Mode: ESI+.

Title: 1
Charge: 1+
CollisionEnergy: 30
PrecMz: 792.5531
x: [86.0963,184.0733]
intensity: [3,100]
label: [null,"C5H15NO4P+"]
-> Tentative composition C45H79NO8P+. Observed at 8.9 min.

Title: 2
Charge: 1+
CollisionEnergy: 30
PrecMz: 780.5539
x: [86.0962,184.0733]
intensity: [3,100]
label: [null,"C5H15NO4P+"]
-> Ion C44H79NO8P+, likely [M+H]+ of C44H78NO8P; structure open. Class: Glycerophospholipids. Observed at 8.9 min.

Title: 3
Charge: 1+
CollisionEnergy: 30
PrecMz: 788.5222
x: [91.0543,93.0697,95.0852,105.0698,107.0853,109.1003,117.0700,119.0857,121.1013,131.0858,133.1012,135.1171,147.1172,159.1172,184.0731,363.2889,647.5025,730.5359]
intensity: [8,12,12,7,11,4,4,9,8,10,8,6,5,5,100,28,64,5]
label: ["C7H7+","C7H9+","C7H11+","C8H9+","C8H11+","C8H13+","C9H9+","C9H11+","C9H13+","C10H11+","C10H13+","C10H15+","C11H15+","C12H15+","C5H15NO4P+","C23H39O3+","C43H67O4+ (C2H8NO4P lost)",null]
-> Composition C45H75NO8P+; not identified further. Class: Glycerophospholipids. Observed at 9.0 min.

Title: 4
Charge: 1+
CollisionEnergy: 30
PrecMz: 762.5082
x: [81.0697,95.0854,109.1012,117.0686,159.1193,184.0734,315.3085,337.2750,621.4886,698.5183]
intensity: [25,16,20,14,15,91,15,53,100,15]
label: ["C6H9+","C7H11+","C8H13+","C9H9+",null,"C5H15NO4P+",null,"C24H35N+•","C37H68NO4P+•",null]
-> Composition C43H73NO8P+; not identified further. Observed at 8.9 min.

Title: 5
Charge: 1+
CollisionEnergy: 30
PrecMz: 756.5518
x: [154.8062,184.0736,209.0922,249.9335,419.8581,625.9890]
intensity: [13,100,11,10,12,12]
label: [null,"C5H15NO4P+",null,null,null,null]
-> Level 3: PC 34:3 | C42H78NO8P | [M+H]+. Observed at 8.9 min.

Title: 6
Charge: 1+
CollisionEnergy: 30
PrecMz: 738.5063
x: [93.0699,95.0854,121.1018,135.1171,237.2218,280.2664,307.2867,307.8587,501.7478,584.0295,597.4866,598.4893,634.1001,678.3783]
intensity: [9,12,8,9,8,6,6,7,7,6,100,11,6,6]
label: ["C7H9+","C7H11+","C9H13+","C10H15+",null,null,null,null,null,null,"C39H65O4+ (C2H8NO4P lost)",null,null,null]
-> Fragments are those of a phosphatidylethanolamine. Mass fits PE 36:5, C41H72NO8P, as [M+H]+. Sum composition; the individual chains are not resolved. Observed at 8.9 min.

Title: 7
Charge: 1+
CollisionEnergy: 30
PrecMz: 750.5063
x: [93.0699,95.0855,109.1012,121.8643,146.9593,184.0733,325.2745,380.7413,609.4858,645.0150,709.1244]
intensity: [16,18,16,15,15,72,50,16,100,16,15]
label: ["C7H9+","C7H11+","C8H13+",null,null,"C5H15NO4P+",null,null,"C40H65O4+ (C2H8NO4P lost)",null,null]
-> Composition C42H73NO8P+; not identified further. Class: Glycerophospholipids. Observed at 9.0 min.

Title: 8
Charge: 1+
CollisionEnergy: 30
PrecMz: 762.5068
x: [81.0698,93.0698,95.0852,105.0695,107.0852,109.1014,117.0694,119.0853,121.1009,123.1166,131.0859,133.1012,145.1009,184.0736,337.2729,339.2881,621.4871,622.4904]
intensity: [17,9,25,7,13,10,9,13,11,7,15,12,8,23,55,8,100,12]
label: ["C6H9+","C7H9+","C7H11+","C8H9+","C8H11+","C8H13+","C9H9+","C9H11+","C9H13+","C9H15+","C10H11+","C10H13+","C11H13+","C5H15NO4P+","C21H37O3+","C21H39O3+","C41H65O4+ (C2H8NO4P lost)",null]
-> Composition C43H73NO8P+; not identified further. Class: Glycerophospholipids. Observed at 9.0 min.

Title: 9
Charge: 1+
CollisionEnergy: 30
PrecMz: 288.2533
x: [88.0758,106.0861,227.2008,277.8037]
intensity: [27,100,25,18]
label: ["C4H10NO+","C4H12NO2+ (C12H22O lost)","C14H27O2+ (C2H7NO lost)",null]
-> Lauryl diethanolamide, CCCCCCCCCCCC(=O)N(CCO)CCO or a close isomer (C16H33NO3, [M+H]+). Class: Fatty Acyls. Observed at 9.0 min.
Ranked candidates for C16H33NO3 [M+H]+: Lauryl diethanolamide, CCCCCCCCCCCC(=O)N(CCO)CCO (0.16); something else (0.84)

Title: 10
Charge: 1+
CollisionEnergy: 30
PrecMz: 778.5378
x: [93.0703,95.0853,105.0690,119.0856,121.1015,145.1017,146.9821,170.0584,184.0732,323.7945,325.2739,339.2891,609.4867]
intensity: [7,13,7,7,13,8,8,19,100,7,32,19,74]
label: ["C7H9+","C7H11+","C8H9+","C9H11+","C9H13+","C11H13+",null,null,"C5H15NO4P+",null,"C20H37O3+","C21H39O3+","C40H65O4+ (C4H12NO4P lost)"]
-> Tentative composition C44H77NO8P+. Observed at 8.9 min.

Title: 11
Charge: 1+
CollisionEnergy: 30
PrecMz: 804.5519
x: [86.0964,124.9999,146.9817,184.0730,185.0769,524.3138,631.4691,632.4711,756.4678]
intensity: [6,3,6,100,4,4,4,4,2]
label: ["C5H12N+",null,null,"C5H15NO4P+",null,null,null,null,null]
-> Lipid PC 38:7 (C46H78NO8P, [M+H]+); chains and positions are not fixed. Observed at 8.9 min.

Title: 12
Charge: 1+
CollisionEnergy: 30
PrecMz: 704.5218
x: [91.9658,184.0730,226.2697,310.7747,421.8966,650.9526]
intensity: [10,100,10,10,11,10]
label: [null,"C5H15NO4P+",null,null,null,null]
-> Lipid: PC 30:1 (C38H74NO8P, [M+H]+). Only the total of carbons and double bonds is known. Observed at 8.9 min.

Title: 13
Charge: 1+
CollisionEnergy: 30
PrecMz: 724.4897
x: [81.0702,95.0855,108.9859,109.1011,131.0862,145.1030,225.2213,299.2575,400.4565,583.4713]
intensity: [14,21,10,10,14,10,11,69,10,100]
label: ["C6H9+","C7H11+",null,"C8H13+","C10H11+",null,"C15H29O+","C18H35O3+",null,"C38H63O4+ (C2H8NO4P lost)"]
-> Fragments are those of a phosphatidylethanolamine. Mass fits PE 35:5, C40H70NO8P, as [M+H]+. Only the total of carbons and double bonds is known. Observed at 8.9 min.

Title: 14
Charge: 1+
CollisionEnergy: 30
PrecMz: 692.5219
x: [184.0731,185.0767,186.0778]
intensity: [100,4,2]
label: ["C5H15NO4P+",null,null]
-> Level 3: PC 29:0 | C37H74NO8P | [M+H]+. Observed at 8.9 min.

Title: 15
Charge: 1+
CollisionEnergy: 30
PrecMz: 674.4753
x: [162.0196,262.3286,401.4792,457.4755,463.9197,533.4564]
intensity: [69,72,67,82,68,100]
label: [null,null,null,"C33H61+",null,"C34H61O4+ (C2H8NO4P lost)"]
-> Lipid: PE 31:2 (C36H68NO8P, [M+H]+). Observed at 8.8 min.

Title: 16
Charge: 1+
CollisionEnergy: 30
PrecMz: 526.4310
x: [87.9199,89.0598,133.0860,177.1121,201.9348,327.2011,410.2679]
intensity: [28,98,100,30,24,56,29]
label: [null,null,null,null,null,"C14H31O8+ (C13H29N lost)",null]
-> Ion C27H60NO8+, likely [M+NH4]+ of C27H56O8; structure open. Class: Organooxygen compounds. Observed at 9.0 min.
Ranked candidates for C27H56O8 [M+NH4]+: CCCCCCCCCCCCCOCCOCCOCCOCCOCCOCCOCCO (0.19); CCCCCCCCCCCC(C)OCCOCCOCCOCCOCCOCCOCCO (in silico) (0.10); something else (0.71)

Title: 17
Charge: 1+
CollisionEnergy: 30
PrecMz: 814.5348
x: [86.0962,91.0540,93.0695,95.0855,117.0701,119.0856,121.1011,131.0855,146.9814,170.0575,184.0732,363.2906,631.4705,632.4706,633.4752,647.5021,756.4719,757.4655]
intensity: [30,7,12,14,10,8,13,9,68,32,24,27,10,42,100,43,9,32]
label: ["C5H12N+","C7H7+","C7H9+","C7H11+","C9H9+","C9H11+","C9H13+","C10H11+","C2H5NaO4P+",null,null,"C26H37N+•","C42H63O4+ (C3H15NNaO4P lost)",null,null,"C43H67O4+ (C2H11NNaO4P lost)",null,"C41H69NNaO8P+•"]
-> Tentative composition C45H78NNaO8P+. Observed at 8.9 min.

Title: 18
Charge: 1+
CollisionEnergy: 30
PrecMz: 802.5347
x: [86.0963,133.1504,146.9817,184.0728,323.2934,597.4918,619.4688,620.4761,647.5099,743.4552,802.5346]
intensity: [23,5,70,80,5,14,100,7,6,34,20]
label: ["C5H12N+",null,"C2H5NaO4P+",null,"C21H39O2+",null,null,"C35H68NNaO4P+ (C9H10O4 lost)",null,null,"C44H78NNaO8P+ precursor"]
-> Ion C44H78NNaO8P+, likely [M+Na]+ of C44H78NO8P; structure open. Class: Glycerophospholipids. Observed at 9.0 min.

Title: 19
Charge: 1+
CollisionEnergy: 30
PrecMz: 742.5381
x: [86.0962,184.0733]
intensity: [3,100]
label: [null,"C5H15NO4P+"]
-> Ion C41H77NO8P+, likely [M+H]+ of C41H76NO8P; structure open. Class: Glycerophospholipids. Observed at 9.0 min.

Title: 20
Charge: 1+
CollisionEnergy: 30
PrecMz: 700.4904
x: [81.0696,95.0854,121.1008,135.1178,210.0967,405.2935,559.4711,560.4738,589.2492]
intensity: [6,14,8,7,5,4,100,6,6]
label: ["C6H9+","C7H11+","C9H13+",null,null,null,"C36H63O4+ (C2H8NO4P lost)",null,null]
-> [M+H]+ of PE 33:3, C38H70NO8P (rule-based lipid annotation). Observed at 8.9 min.

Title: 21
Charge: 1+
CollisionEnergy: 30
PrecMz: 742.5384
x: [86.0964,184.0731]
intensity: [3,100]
label: [null,"C5H15NO4P+"]
-> Ion C41H77NO8P+, likely [M+H]+ of C41H76NO8P; structure open. Observed at 8.9 min.

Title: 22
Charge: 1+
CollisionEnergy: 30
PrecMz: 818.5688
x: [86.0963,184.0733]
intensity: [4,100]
label: [null,"C5H15NO4P+"]
-> Ion C47H81NO8P+, likely [M+H]+ of C47H80NO8P; structure open. Class: Glycerophospholipids. Observed at 8.9 min.

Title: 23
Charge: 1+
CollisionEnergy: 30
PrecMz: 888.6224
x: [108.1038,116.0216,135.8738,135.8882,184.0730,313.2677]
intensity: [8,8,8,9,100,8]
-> Unknown. Observed at 9.0 min.

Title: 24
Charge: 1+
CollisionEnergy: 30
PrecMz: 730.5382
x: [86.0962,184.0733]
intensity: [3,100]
label: [null,"C5H15NO4P+"]
-> Composition C40H77NO8P+; not identified further. Class: Glycerophospholipids. Observed at 8.9 min.

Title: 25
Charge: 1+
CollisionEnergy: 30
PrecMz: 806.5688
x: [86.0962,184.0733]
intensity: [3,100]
label: [null,"C5H15NO4P+"]
-> Lipid PC 38:6 (C46H80NO8P, [M+H]+); chains and positions are not fixed. Observed at 8.9 min.

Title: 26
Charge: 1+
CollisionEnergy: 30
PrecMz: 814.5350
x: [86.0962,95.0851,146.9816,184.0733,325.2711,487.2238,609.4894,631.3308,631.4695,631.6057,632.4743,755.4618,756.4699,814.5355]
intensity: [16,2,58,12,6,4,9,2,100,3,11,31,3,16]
label: ["C5H12N+",null,"C2H5NaO4P+",null,"C18H38NaO3+",null,null,null,null,null,null,"C42H69NaO8P+ (C3H9N lost)",null,"C45H78NNaO8P+ precursor"]
-> Ion C45H78NNaO8P+, likely [M+Na]+ of C45H78NO8P; structure open. Class: Glycerophospholipids. Observed at 9.0 min.

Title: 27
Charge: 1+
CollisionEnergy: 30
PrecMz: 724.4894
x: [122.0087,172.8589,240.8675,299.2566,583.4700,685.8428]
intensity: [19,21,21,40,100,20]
label: ["C2H4NO5+",null,null,"C18H35O3+","C38H63O4+ (C2H8NO4P lost)",null]
-> Lipid: PE 35:5 (C40H70NO8P, [M+H]+). Observed at 8.8 min.

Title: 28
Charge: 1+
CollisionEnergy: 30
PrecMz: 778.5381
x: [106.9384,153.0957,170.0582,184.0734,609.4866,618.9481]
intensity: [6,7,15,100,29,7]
label: [null,null,"C4H13NO4P+","C5H15NO4P+","C40H65O4+ (C4H12NO4P lost)",null]
-> phosphatidylcholine; PC 36:6; C44H76NO8P; [M+H]+. Observed at 8.8 min.

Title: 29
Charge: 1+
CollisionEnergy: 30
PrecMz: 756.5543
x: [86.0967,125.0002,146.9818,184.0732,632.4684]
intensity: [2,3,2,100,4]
label: [null,null,null,"C5H15NO4P+",null]
-> Ion C42H79NO8P+, likely [M+H]+ of C42H78NO8P; structure open. Class: Glycerophospholipids. Observed at 9.0 min.

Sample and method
Organism or sample type: Caenorhabditis elegans
Acquired on: Thermo Orbitrap ID-X Tribrid
This injection: genotype: wild type; material: whole worms (day 1 adults); time: day 1 adult; method: positive mode lipidomics, C18; medium: NGM plates with OP50, 51 mM NaCl; sample source: C.Elegans tissue
Title: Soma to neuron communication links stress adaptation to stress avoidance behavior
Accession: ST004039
